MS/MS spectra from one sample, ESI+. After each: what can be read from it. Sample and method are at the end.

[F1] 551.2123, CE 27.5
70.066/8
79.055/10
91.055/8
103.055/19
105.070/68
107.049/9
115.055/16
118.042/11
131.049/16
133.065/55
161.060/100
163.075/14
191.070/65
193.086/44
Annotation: Ion formula C27H35O12+; adduct and structure open.
Peak formulas, by exact mass: 79.055 C6H7+ | 91.055 C7H7+ | 103.055 C8H7+ | 105.070 C8H9+ | 107.049 C7H7O+ | 115.055 C9H7+ | 118.042 C8H6O+• | 131.049 C9H7O+ | 133.065 C9H9O+ | 161.060 C10H9O2+ | 163.075 C10H11O2+ | 191.070 C11H11O3+ | 193.086 C11H13O3+

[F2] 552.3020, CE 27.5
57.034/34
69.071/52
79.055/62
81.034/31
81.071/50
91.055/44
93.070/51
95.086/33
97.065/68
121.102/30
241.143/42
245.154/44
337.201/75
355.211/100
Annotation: Ion C25H46NO12+, likely [M+NH4]+ of C25H42O12; structure open.
Peak formulas, by exact mass: 57.034 C3H5O+ | 69.071 C5H9+ | 79.055 C6H7+ | 81.034 C5H5O+ | 81.071 C6H9+ | 91.055 C7H7+ | 93.070 C7H9+ | 95.086 C7H11+ | 97.065 C6H9O+ | 121.102 C9H13+ | 241.143 C13H21O4+ | 245.154 C16H21O2+ | 355.211 C19H31O6+

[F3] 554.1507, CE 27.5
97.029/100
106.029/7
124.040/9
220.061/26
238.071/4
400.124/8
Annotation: Ion formula C24H28NO14+; adduct and structure open. Class: Organooxygen compounds.
Peak formulas, by exact mass: 97.029 C5H5O2+ | 106.029 C6H4NO+ | 124.040 C6H6NO2+ | 220.061 C11H10NO4+ | 400.124 C17H22NO10+

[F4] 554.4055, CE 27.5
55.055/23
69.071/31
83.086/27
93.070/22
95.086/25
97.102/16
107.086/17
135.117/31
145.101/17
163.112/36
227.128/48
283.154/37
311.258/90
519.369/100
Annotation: Ion C31H56NO7+, likely [M+NH4]+ of C31H52O7; structure open. Class: Glycerolipids.
Peak formulas, by exact mass: 55.055 C4H7+ | 69.071 C5H9+ | 83.086 C6H11+ | 93.070 C7H9+ | 95.086 C7H11+ | 97.102 C7H13+ | 107.086 C8H11+ | 135.117 C10H15+ | 145.101 C11H13+ | 163.112 C11H15O+ | 227.128 C12H19O4+ | 283.154 C15H23O5+ | 311.258 C19H35O3+ | 519.369 C31H51O6+

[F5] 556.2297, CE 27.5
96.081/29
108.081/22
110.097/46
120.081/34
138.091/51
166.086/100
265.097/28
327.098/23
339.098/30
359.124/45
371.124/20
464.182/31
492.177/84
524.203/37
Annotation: Ion C28H34N3O9+, likely [M+H]+ of C28H33N3O9; structure open. Class: Tetrapyrroles and derivatives.
Peak formulas, by exact mass: 96.081 C6H10N+ | 108.081 C7H10N+ | 110.097 C7H12N+ | 120.081 C8H10N+ | 138.091 C8H12NO+ | 166.086 C9H12NO2+ | 265.097 C16H13N2O2+ | 327.098 C17H15N2O5+ | 339.098 C18H15N2O5+ | 359.124 C18H19N2O6+ | 371.124 C19H19N2O6+ | 464.182 C25H26N3O6+ | 492.177 C26H26N3O7+ | 524.203 C27H30N3O8+

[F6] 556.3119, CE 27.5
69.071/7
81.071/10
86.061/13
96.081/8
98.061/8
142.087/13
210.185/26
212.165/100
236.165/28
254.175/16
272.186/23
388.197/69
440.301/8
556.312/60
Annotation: Ion formula probably C28H46NO10+.
Peak formulas, by exact mass: 69.071 C5H9+ | 81.071 C6H9+ | 86.061 C4H8NO+ | 96.081 C6H10N+ | 98.061 C5H8NO+ | 142.087 C7H12NO2+ | 210.185 C13H24NO+ | 212.165 C12H22NO2+ | 236.165 C14H22NO2+ | 254.175 C14H24NO3+ | 272.186 C14H26NO4+ | 388.197 C18H30NO8+ | 440.301 C24H42NO6+ | 556.312 C28H46NO10+ (precursor)

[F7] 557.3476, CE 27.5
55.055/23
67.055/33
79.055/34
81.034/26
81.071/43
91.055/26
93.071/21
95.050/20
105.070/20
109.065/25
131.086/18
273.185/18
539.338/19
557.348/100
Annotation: Ion formula C33H49O7+; adduct and structure open.
Peak formulas, by exact mass: 55.055 C4H7+ | 67.055 C5H7+ | 79.055 C6H7+ | 81.034 C5H5O+ | 81.071 C6H9+ | 91.055 C7H7+ | 93.071 C7H9+ | 95.050 C6H7O+ | 105.070 C8H9+ | 109.065 C7H9O+ | 131.086 C10H11+ | 273.185 C18H25O2+ | 539.338 C33H47O6+ | 557.348 C33H49O7+ (precursor)

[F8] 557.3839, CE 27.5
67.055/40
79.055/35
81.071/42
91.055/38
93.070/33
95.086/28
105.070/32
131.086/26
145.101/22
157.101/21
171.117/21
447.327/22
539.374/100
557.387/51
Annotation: Ion formula C34H53O6+; adduct and structure open.
Peak formulas, by exact mass: 67.055 C5H7+ | 79.055 C6H7+ | 81.071 C6H9+ | 91.055 C7H7+ | 93.070 C7H9+ | 95.086 C7H11+ | 105.070 C8H9+ | 131.086 C10H11+ | 145.101 C11H13+ | 157.101 C12H13+ | 171.117 C13H15+ | 447.327 C31H43O2+ | 539.374 C34H51O5+ | 557.387 C34H53O6+ (precursor)

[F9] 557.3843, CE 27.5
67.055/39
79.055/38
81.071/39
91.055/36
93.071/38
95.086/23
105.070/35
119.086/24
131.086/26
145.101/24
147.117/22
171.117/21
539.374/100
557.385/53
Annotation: Ion formula C34H53O6+; adduct and structure open.
Peak formulas, by exact mass: 67.055 C5H7+ | 79.055 C6H7+ | 81.071 C6H9+ | 91.055 C7H7+ | 93.071 C7H9+ | 95.086 C7H11+ | 105.070 C8H9+ | 119.086 C9H11+ | 131.086 C10H11+ | 145.101 C11H13+ | 147.117 C11H15+ | 171.117 C13H15+ | 539.374 C34H51O5+ | 557.385 C34H53O6+ (precursor)

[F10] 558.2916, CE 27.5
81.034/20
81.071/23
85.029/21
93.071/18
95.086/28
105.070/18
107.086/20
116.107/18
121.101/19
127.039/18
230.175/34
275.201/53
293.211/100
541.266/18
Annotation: Ion formula C27H44NO11+; adduct and structure open.
Peak formulas, by exact mass: 81.034 C5H5O+ | 81.071 C6H9+ | 85.029 C4H5O2+ | 93.071 C7H9+ | 95.086 C7H11+ | 105.070 C8H9+ | 107.086 C8H11+ | 121.101 C9H13+ | 127.039 C6H7O3+ | 230.175 C12H24NO3+ | 275.201 C18H27O2+ | 293.211 C18H29O3+ | 541.266 C27H41O11+

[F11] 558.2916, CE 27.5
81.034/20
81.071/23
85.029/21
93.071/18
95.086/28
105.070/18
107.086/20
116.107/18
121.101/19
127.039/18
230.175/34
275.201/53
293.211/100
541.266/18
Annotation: Ion formula C27H44NO11+; adduct and structure open.
Peak formulas, by exact mass: 81.034 C5H5O+ | 81.071 C6H9+ | 85.029 C4H5O2+ | 93.071 C7H9+ | 95.086 C7H11+ | 105.070 C8H9+ | 107.086 C8H11+ | 121.101 C9H13+ | 127.039 C6H7O3+ | 230.175 C12H24NO3+ | 275.201 C18H27O2+ | 293.211 C18H29O3+ | 541.266 C27H41O11+

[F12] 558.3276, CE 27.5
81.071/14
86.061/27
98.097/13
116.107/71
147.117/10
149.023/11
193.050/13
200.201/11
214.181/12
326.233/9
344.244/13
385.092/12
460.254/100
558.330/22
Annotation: Ion formula probably C28H48NO10+.
Peak formulas, by exact mass: 81.071 C6H9+ | 86.061 C4H8NO+ | 98.097 C6H12N+ | 116.107 C6H14NO+ | 147.117 C11H15+ | 149.023 C8H5O3+ | 193.050 C10H9O4+ | 200.201 C12H26NO+ | 214.181 C12H24NO2+ | 326.233 C18H32NO4+ | 344.244 C18H34NO5+ | 460.254 C22H38NO9+ | 558.330 C28H48NO10+ (precursor)

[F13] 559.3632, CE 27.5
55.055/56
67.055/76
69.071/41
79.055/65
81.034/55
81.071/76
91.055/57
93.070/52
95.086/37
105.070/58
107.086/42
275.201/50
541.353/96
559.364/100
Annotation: Ion formula C33H51O7+; adduct and structure open.
Peak formulas, by exact mass: 55.055 C4H7+ | 67.055 C5H7+ | 69.071 C5H9+ | 79.055 C6H7+ | 81.034 C5H5O+ | 81.071 C6H9+ | 91.055 C7H7+ | 93.070 C7H9+ | 95.086 C7H11+ | 105.070 C8H9+ | 107.086 C8H11+ | 275.201 C18H27O2+ | 541.353 C33H49O6+ | 559.364 C33H51O7+ (precursor)

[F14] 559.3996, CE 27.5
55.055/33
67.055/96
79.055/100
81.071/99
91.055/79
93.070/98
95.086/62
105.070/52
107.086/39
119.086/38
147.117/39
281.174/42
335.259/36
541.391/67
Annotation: Ion formula probably C34H55O6+.
Peak formulas, by exact mass: 55.055 C4H7+ | 67.055 C5H7+ | 79.055 C6H7+ | 81.071 C6H9+ | 91.055 C7H7+ | 93.070 C7H9+ | 95.086 C7H11+ | 105.070 C8H9+ | 107.086 C8H11+ | 119.086 C9H11+ | 147.117 C11H15+ | 335.259 C21H35O3+ | 541.391 C34H53O5+

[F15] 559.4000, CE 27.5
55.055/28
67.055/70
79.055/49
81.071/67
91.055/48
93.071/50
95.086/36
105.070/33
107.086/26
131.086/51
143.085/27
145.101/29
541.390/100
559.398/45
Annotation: Ion formula C34H55O6+; adduct and structure open.
Peak formulas, by exact mass: 55.055 C4H7+ | 67.055 C5H7+ | 79.055 C6H7+ | 81.071 C6H9+ | 91.055 C7H7+ | 93.071 C7H9+ | 95.086 C7H11+ | 105.070 C8H9+ | 107.086 C8H11+ | 131.086 C10H11+ | 143.085 C11H11+ | 145.101 C11H13+ | 541.390 C34H53O5+ | 559.398 C34H55O6+ (precursor)

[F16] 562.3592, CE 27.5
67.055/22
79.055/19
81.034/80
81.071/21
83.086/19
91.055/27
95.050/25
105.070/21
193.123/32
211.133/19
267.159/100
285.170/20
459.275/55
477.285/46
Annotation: Ion C28H52NO10+, likely [M+NH4]+ of C28H48O10; structure open.
Peak formulas, by exact mass: 67.055 C5H7+ | 79.055 C6H7+ | 81.034 C5H5O+ | 81.071 C6H9+ | 83.086 C6H11+ | 91.055 C7H7+ | 95.050 C6H7O+ | 105.070 C8H9+ | 193.123 C12H17O2+ | 211.133 C12H19O3+ | 267.159 C15H23O4+ | 285.170 C15H25O5+ | 459.275 C27H39O6+ | 477.285 C27H41O7+

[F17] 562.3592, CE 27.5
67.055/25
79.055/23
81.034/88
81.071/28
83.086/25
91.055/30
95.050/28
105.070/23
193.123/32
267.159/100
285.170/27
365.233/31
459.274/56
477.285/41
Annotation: Ion C28H52NO10+, likely [M+NH4]+ of C28H48O10; structure open.
Peak formulas, by exact mass: 67.055 C5H7+ | 79.055 C6H7+ | 81.034 C5H5O+ | 81.071 C6H9+ | 83.086 C6H11+ | 91.055 C7H7+ | 95.050 C6H7O+ | 105.070 C8H9+ | 193.123 C12H17O2+ | 267.159 C15H23O4+ | 285.170 C15H25O5+ | 459.274 C27H39O6+ | 477.285 C27H41O7+

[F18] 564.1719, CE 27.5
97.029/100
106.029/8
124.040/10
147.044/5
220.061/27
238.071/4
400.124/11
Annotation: Ion formula C26H30NO13+; adduct and structure open.
Peak formulas, by exact mass: 97.029 C5H5O2+ | 106.029 C6H4NO+ | 124.040 C6H6NO2+ | 147.044 C9H7O2+ | 220.061 C11H10NO4+ | 238.071 C11H12NO5+ | 400.124 C17H22NO10+
Ranked candidates for C26H29NO13 [M+H]+: O=C(O)C=Cc1ccc(OC2OC(CO)C(O)C(O)C2OC2OCC(O)(COC(=O)c3cccnc3)C2O)cc1 (in silico): 0.11 | not listed: 0.89

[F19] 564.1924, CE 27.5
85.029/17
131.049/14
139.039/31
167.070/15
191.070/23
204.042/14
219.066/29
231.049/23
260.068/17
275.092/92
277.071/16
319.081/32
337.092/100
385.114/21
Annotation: Ion C23H34NO15+, likely [M+NH4]+ of C23H30O15; structure open.
Peak formulas, by exact mass: 85.029 C4H5O2+ | 131.049 C9H7O+ | 139.039 C7H7O3+ | 167.070 C9H11O3+ | 191.070 C11H11O3+ | 204.042 C11H8O4+• | 219.066 C12H11O4+ | 260.068 C14H12O5+• | 275.092 C15H15O5+ | 277.071 C14H13O6+ | 337.092 C16H17O8+ | 385.114 C17H21O10+

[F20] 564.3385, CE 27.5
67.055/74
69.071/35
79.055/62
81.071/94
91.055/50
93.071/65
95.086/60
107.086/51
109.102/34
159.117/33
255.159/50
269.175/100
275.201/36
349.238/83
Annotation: Ion C27H50NO11+, likely [M+NH4]+ of C27H46O11; structure open.
Peak formulas, by exact mass: 67.055 C5H7+ | 69.071 C5H9+ | 79.055 C6H7+ | 81.071 C6H9+ | 91.055 C7H7+ | 93.071 C7H9+ | 95.086 C7H11+ | 107.086 C8H11+ | 109.102 C8H13+ | 159.117 C12H15+ | 255.159 C14H23O4+ | 269.175 C15H25O4+ | 275.201 C18H27O2+

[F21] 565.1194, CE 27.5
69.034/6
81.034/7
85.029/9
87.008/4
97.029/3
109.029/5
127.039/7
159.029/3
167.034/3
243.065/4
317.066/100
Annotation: [M+H]+ of C25H24O15: Isorhamnetin 3-(6''-malonylglucoside), COc1cc(-c2oc3cc(O)cc(O)c3c(=O)c2OC2OC(COC(=O)CC(=O)O)C(O)C(O)C2O)ccc1O, or an isomer much like it. Class: Flavonoids.
Peak formulas, by exact mass: 69.034 C4H5O+ | 81.034 C5H5O+ | 85.029 C4H5O2+ | 87.008 C3H3O3+ | 109.029 C6H5O2+ | 127.039 C6H7O3+ | 317.066 C16H13O7+
Ranked candidates for C25H24O15 [M+H]+: Isorhamnetin 3-(6''-malonylglucoside), COc1cc(-c2oc3cc(O)cc(O)c3c(=O)c2OC2OC(COC(=O)CC(=O)O)C(O)C(O)C2O)ccc1O: 0.48 | not listed: 0.52

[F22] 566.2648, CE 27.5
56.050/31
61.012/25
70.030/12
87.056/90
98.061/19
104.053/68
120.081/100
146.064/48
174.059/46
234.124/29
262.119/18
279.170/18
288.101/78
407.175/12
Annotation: Ion C26H40N5O7S+, likely [M+H]+ of C26H39N5O7S; structure open. Class: Polypeptides.
Peak formulas, by exact mass: 56.050 C3H6N+ | 61.012 C2H5S+ | 70.030 C3H4NO+ | 87.056 C3H7N2O+ | 98.061 C5H8NO+ | 104.053 C4H10NS+ | 120.081 C8H10N+ | 146.064 C6H12NOS+ | 174.059 C7H12NO2S+ | 234.124 C12H16N3O2+ | 262.119 C13H16N3O3+ | 279.170 C15H23N2O3+ | 407.175 C19H27N4O4S+

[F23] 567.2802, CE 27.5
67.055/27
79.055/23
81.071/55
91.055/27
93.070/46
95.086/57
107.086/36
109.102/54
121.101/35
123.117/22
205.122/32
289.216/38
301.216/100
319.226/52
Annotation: C29H42O11, [M+H]+: C=C1CCC2C(C)(COC3OC(COC(=O)CC(=O)O)C(O)C(O)C3O)CCCC2(C)C1CCC1=CCOC1=O or an isomer (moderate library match). Belongs to Lipids and lipid-like molecules / Prenol lipids.
Peak formulas, by exact mass: 67.055 C5H7+ | 79.055 C6H7+ | 81.071 C6H9+ | 91.055 C7H7+ | 93.070 C7H9+ | 95.086 C7H11+ | 107.086 C8H11+ | 109.102 C8H13+ | 121.101 C9H13+ | 123.117 C9H15+ | 205.122 C13H17O2+ | 289.216 C19H29O2+ | 301.216 C20H29O2+

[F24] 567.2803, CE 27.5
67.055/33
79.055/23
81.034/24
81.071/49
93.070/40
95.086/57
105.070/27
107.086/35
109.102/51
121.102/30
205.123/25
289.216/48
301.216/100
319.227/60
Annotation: C29H42O11, [M+H]+: C1(CCC2C(=C)CCC3C(C)(COC4OC(COC(=O)CC(=O)O)C(O)C(O)C4O)CCCC23C)=CCOC1=O or an isomer (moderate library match).
Peak formulas, by exact mass: 67.055 C5H7+ | 79.055 C6H7+ | 81.034 C5H5O+ | 81.071 C6H9+ | 93.070 C7H9+ | 95.086 C7H11+ | 105.070 C8H9+ | 107.086 C8H11+ | 109.102 C8H13+ | 121.102 C9H13+ | 205.123 C13H17O2+ | 289.216 C19H29O2+ | 301.216 C20H29O2+

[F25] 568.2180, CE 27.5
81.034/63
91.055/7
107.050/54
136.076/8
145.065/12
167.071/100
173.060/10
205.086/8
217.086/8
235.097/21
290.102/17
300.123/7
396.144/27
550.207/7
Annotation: Ion C30H34NO10+, likely [M+H]+ of C30H33NO10; structure open.
Peak formulas, by exact mass: 81.034 C5H5O+ | 91.055 C7H7+ | 107.050 C7H7O+ | 136.076 C8H10NO+ | 145.065 C10H9O+ | 167.071 C9H11O3+ | 173.060 C11H9O2+ | 205.086 C12H13O3+ | 217.086 C13H13O3+ | 235.097 C13H15O4+ | 300.123 C17H18NO4+ | 396.144 C22H22NO6+ | 550.207 C30H32NO9+

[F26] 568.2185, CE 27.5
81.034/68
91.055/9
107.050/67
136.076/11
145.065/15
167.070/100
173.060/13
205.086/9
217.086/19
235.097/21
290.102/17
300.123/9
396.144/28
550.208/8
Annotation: Ion C30H34NO10+, likely [M+H]+ of C30H33NO10; structure open.
Peak formulas, by exact mass: 81.034 C5H5O+ | 91.055 C7H7+ | 107.050 C7H7O+ | 136.076 C8H10NO+ | 145.065 C10H9O+ | 167.070 C9H11O3+ | 173.060 C11H9O2+ | 205.086 C12H13O3+ | 217.086 C13H13O3+ | 235.097 C13H15O4+ | 290.102 C15H16NO5+ | 300.123 C17H18NO4+ | 396.144 C22H22NO6+ | 550.208 C30H32NO9+

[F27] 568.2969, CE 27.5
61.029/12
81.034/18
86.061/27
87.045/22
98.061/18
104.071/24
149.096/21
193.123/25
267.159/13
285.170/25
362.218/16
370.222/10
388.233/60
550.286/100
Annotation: Ion formula C25H46NO13+; adduct and structure open.
Peak formulas, by exact mass: 61.029 C2H5O2+ | 81.034 C5H5O+ | 86.061 C4H8NO+ | 87.045 C4H7O2+ | 98.061 C5H8NO+ | 104.071 C4H10NO2+ | 149.096 C10H13O+ | 193.123 C12H17O2+ | 267.159 C15H23O4+ | 285.170 C15H25O5+ | 362.218 C17H32NO7+ | 370.222 C19H32NO6+ | 388.233 C19H34NO7+ | 550.286 C25H44NO12+

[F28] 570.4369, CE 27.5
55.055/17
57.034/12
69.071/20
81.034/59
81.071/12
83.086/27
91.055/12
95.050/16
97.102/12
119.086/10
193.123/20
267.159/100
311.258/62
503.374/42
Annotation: Ion C32H60NO7+, likely [M+NH4]+ of C32H56O7; structure open.
Peak formulas, by exact mass: 55.055 C4H7+ | 57.034 C3H5O+ | 69.071 C5H9+ | 81.034 C5H5O+ | 81.071 C6H9+ | 83.086 C6H11+ | 91.055 C7H7+ | 95.050 C6H7O+ | 97.102 C7H13+ | 119.086 C9H11+ | 193.123 C12H17O2+ | 267.159 C15H23O4+ | 311.258 C19H35O3+ | 503.374 C31H51O5+

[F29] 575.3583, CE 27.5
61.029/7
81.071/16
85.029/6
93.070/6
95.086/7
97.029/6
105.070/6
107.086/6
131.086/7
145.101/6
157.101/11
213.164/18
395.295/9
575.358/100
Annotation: Ion formula C33H51O8+; adduct and structure open.
Peak formulas, by exact mass: 61.029 C2H5O2+ | 81.071 C6H9+ | 85.029 C4H5O2+ | 93.070 C7H9+ | 95.086 C7H11+ | 97.029 C5H5O2+ | 105.070 C8H9+ | 107.086 C8H11+ | 131.086 C10H11+ | 145.101 C11H13+ | 157.101 C12H13+ | 213.164 C16H21+ | 395.295 C27H39O2+ | 575.358 C33H51O8+ (precursor)

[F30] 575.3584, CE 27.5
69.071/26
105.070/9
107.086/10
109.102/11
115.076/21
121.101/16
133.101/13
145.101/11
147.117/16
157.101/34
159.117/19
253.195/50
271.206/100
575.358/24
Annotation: Ion C33H51O8+, likely [M+H]+ of C33H50O8; structure open.
Peak formulas, by exact mass: 69.071 C5H9+ | 105.070 C8H9+ | 107.086 C8H11+ | 109.102 C8H13+ | 115.076 C6H11O2+ | 121.101 C9H13+ | 133.101 C10H13+ | 145.101 C11H13+ | 147.117 C11H15+ | 157.101 C12H13+ | 159.117 C12H15+ | 253.195 C19H25+ | 271.206 C19H27O+ | 575.358 C33H51O8+ (precursor)
Ranked candidates for C33H50O8 [M+H]+: CC1CCC2(OC1)OC1CC3C4CC=C5CC(OC6OC(CO)C(O)C(=O)C6O)CCC5(C)C4CCC3(C)C1C2C (in silico): 0.19 | CC1CCC2(OC1)OC1CC3C4CC=C5CC(OC(=O)C(O)C(C)(CO)C(=O)O)CCC5(C)C4CCC3(C)C1C2C: 0.05 | not listed: 0.76

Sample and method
Study organism: Solanum nigrum
Mass spectrometer: Q Exactive
Title: Reference metabolome of Solanum nigrum, several tissues, redundant spectra removed
